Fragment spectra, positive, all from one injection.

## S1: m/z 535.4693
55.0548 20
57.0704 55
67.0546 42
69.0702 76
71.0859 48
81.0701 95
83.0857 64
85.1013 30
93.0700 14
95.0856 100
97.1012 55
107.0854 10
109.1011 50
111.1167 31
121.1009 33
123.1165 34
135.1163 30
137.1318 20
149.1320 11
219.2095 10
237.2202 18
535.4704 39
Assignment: Composition C34H63O4+; not identified further. Class: Glycerolipids. tR 21.1 min.

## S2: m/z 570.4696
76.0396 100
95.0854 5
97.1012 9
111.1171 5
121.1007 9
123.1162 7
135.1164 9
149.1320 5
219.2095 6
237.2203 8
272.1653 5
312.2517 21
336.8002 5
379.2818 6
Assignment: Tentative composition C33H64NO6+. Class: Carboxylic acids and derivatives. tR 21.1 min.

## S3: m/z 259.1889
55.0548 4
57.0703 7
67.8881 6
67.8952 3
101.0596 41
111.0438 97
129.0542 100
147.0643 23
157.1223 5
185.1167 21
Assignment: [M+H]+, C14H26O4, C(C)CCOC(=O)CCCCC(=O)OCCCC, dibutyladipate [level 2]. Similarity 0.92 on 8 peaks. tR 21.1 min.

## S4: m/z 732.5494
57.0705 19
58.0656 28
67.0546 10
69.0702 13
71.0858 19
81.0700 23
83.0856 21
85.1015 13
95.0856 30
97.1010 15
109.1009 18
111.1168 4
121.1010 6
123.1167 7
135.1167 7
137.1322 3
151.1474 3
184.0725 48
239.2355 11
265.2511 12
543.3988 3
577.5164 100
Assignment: C40H79NO8P+; most likely C40H78NO8P as [M+H]+. No structure assigned. tR 21.2 min.
Candidates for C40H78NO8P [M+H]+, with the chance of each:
PE-NMe(18:0/16:1(9Z)), CCCCCCC=CCCCCCCCC(=O)OC(COC(=O)CCCCCCCCCCCCCCCCC)COP(=O)(O)OCCNC, p=0.19
PE-NMe(16:1(9Z)/18:0), CCCCCCC=CCCCCCCCC(=O)OCC(COP(=O)(O)OCCNC)OC(=O)CCCCCCCCCCCCCCCCC, p=0.16
not listed, p=0.65

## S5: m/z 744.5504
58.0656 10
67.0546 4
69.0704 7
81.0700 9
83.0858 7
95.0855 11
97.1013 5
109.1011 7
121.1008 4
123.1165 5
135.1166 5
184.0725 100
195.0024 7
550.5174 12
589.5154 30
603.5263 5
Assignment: Composition C41H79NO8P+; not identified further. Class: Glycerophospholipids. tR 21.2 min.

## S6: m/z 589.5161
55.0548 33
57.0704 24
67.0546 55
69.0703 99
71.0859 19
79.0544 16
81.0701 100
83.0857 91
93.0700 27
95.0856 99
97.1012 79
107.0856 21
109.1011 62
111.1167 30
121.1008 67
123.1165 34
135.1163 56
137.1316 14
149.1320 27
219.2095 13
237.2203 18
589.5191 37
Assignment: Composition C38H69O4+; not identified further. Class: Glycerolipids. tR 21.2 min.

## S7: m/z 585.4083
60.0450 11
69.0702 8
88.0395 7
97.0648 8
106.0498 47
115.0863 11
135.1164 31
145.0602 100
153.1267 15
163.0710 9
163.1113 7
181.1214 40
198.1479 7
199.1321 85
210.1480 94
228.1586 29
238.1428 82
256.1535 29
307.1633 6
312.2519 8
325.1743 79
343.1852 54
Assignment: C31H57N2O8+; most likely C31H56N2O8 as [M+H]+. No structure assigned. Class: Carboxylic acids and derivatives. tR 21.3 min.

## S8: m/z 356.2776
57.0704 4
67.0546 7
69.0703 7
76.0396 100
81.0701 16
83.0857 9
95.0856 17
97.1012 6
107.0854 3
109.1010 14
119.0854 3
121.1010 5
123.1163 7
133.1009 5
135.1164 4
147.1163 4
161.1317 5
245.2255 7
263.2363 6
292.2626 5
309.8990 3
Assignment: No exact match. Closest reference: 3-hydroxyhexadecanoyl glycine, CCCCCCCCCCCCCC(O)CC(=O)NCC(=O)O ([M+H]+ 330.2639), shifted by +26.0157 (+C2H2). 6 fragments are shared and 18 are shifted. Ion C20H38NO4+, neutral C20H37NO4. Reads as C2H2 more (two carbons and a double bond). The link is tentative. tR 21.3 min.

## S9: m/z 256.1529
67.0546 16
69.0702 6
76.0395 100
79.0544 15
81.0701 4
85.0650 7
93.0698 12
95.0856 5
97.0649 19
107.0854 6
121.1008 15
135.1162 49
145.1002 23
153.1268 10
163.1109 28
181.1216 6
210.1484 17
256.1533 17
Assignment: Composition C13H22NO4+; not identified further. Class: Carboxylic acids and derivatives. tR 21.4 min.

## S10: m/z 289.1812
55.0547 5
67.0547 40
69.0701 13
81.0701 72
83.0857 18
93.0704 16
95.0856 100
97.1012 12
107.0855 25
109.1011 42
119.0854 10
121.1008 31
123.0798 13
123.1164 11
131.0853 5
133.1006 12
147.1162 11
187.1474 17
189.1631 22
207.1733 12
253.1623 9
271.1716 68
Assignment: Tentative composition C15H29O3S+. tR 21.5 min.

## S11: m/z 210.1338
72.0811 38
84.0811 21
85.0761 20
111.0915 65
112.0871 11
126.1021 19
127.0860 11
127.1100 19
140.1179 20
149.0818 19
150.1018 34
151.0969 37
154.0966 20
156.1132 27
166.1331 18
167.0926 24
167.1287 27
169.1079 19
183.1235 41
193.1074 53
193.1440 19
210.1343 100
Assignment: Composition C9H16N5O+; not identified further. tR 21.5 min.

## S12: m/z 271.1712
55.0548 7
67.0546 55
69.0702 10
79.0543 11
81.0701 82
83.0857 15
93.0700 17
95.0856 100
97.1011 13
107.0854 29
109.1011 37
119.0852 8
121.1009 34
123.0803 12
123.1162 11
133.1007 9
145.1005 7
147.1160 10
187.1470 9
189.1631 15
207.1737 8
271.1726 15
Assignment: Tentative composition C15H27O2S+. Possibly an in-source product of S10. tR 21.5 min.

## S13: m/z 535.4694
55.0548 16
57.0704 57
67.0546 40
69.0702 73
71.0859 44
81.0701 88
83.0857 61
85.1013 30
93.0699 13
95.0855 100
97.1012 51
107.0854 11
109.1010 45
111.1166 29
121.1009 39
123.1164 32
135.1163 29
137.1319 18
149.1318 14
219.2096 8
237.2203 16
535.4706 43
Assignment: Composition C34H63O4+; not identified further. tR 21.5 min.

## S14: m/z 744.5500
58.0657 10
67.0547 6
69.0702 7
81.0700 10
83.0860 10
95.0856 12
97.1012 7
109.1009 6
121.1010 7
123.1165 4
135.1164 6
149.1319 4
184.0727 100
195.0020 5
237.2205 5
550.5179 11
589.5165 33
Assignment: Composition C41H79NO8P+; not identified further. Class: Glycerophospholipids. tR 21.6 min.

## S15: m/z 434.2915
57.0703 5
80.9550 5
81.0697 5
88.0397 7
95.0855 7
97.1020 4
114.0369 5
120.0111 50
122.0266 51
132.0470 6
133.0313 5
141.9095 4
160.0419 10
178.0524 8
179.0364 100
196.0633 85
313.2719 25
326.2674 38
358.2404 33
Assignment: C22H44NO5S+; most likely C22H43NO5S as [M+H]+. No structure assigned. Class: Carboxylic acids and derivatives. tR 21.6 min.
Candidates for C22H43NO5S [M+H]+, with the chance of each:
CCCCCCCCCCCCCCCC(=O)NC(CSCC(O)CO)C(=O)O, p=0.50
CCCCCCCCCCCCCCCC(=O)NC(CSC(CO)CO)C(=O)O, p=0.09
not listed, p=0.41

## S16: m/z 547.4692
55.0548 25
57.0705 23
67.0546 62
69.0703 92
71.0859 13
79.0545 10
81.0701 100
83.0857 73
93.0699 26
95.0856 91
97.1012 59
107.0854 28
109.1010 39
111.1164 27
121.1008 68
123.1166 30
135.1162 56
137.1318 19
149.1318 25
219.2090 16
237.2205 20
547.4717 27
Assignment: Composition C35H63O4+; not identified further. Class: Glycerolipids. tR 21.6 min.

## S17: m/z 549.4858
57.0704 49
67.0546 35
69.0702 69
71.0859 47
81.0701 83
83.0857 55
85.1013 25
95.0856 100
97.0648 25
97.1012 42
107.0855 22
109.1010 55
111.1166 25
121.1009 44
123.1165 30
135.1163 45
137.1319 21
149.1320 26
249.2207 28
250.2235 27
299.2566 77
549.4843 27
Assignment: C35H65O4+; most likely C35H66O5 as [M+H-H2O]+. No structure assigned. Class: Glycerolipids. tR 21.6 min.

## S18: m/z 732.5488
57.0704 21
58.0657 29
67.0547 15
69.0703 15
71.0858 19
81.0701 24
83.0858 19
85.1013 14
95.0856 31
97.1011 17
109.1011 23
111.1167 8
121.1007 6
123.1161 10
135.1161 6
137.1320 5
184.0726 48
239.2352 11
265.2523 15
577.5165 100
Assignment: C40H79NO8P+; most likely C40H78NO8P as [M+H]+. No structure assigned. Class: Glycerophospholipids. tR 21.7 min.
Candidates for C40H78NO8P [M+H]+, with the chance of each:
PE-NMe(18:0/16:1(9Z)), CCCCCCC=CCCCCCCCC(=O)OC(COC(=O)CCCCCCCCCCCCCCCCC)COP(=O)(O)OCCNC, p=0.19
PE-NMe(16:1(9Z)/18:0), CCCCCCC=CCCCCCCCC(=O)OCC(COP(=O)(O)OCCNC)OC(=O)CCCCCCCCCCCCCCCCC, p=0.16
not listed, p=0.65

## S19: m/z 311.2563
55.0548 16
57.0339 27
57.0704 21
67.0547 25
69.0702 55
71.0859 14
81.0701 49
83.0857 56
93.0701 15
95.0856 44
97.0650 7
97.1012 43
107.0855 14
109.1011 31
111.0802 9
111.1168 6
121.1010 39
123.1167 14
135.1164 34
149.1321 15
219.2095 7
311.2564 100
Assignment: Composition C19H35O3+; not identified further. Class: Glycerolipids. Possibly formed in the source. tR 21.7 min.

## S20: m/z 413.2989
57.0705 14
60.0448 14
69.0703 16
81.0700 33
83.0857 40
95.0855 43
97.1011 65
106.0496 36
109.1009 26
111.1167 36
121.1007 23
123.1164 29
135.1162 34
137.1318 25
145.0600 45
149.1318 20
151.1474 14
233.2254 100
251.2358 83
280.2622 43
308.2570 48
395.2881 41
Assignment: Tentative composition C22H41N2O5+. tR 21.9 min.

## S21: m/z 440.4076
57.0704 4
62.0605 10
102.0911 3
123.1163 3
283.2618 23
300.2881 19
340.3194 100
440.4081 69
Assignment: C27H54NO3+; most likely C27H53NO3 as [M+H]+. No structure assigned. Class: Fatty Acyls. tR 21.9 min.
Candidates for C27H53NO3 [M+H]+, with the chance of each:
CCCCCCCCCCCCCCCC(=O)OCCN1C(C)(C)CC(O)CC1(C)C (in silico), p=0.20
not listed, p=0.80

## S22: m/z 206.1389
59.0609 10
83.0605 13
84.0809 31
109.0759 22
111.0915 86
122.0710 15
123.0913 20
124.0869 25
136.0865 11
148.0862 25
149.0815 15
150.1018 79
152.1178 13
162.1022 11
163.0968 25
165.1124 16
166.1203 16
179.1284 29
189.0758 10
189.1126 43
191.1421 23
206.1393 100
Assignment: Composition C10H16N5+; not identified further. tR 21.9 min.

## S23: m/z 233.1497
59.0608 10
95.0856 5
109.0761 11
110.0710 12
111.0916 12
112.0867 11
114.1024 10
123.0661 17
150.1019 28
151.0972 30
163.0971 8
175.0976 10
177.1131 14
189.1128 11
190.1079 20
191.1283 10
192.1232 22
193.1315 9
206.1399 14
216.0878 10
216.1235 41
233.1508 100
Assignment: Composition C11H17N6+; not identified further. tR 21.9 min.

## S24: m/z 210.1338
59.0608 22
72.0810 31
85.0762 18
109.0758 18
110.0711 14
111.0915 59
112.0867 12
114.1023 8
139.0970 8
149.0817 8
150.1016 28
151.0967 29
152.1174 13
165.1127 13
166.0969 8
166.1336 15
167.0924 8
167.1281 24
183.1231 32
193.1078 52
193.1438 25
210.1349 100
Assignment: C9H16N5O+; most likely C9H15N5O as [M+H]+. No structure assigned. tR 22.0 min.

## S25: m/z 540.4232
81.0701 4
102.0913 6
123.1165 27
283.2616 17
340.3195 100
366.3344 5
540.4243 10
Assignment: Composition C31H58NO6+; not identified further. Class: Fatty Acyls. tR 22.0 min.

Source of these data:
Source: Lutibacter flavus
Instrument: Q Exactive Plus
Preparation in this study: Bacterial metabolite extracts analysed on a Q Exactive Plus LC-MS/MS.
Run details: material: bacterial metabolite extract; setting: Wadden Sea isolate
Dataset: microbeMASST submission MPI Bremen
Accession: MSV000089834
